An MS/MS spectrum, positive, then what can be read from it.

{"spectrum": 1, "parent_mz": 956.8687, "charge": "1+", "collision_energy": 20, "Mz": [629.5508,630.5546,631.5629,657.5757,659.5980,660.6039,661.6024,939.8451,956.8620], "abundance": [100,42,14,9,41,19,7,5,30], "label": ["C41H73O4+","","C41H75O4+","C43H77O4+","C43H79O4+","","","","C61H114NO6+ precursor"]}
Assignment: Ion C61H114NO6+, likely [M+NH4]+ of C61H110O6; structure open. Likely class: Glycerolipids. Estimated probability 0.97. RT 573 s.

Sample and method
Listed for the study as a whole: Arabidopsis thaliana, Oryza sativa, Solanum melongena, blank sample
MS platform: Waters XEVO-G2QTOF
Title: A lipidome atlas in MS-DIAL 4 (Plants study)
Repository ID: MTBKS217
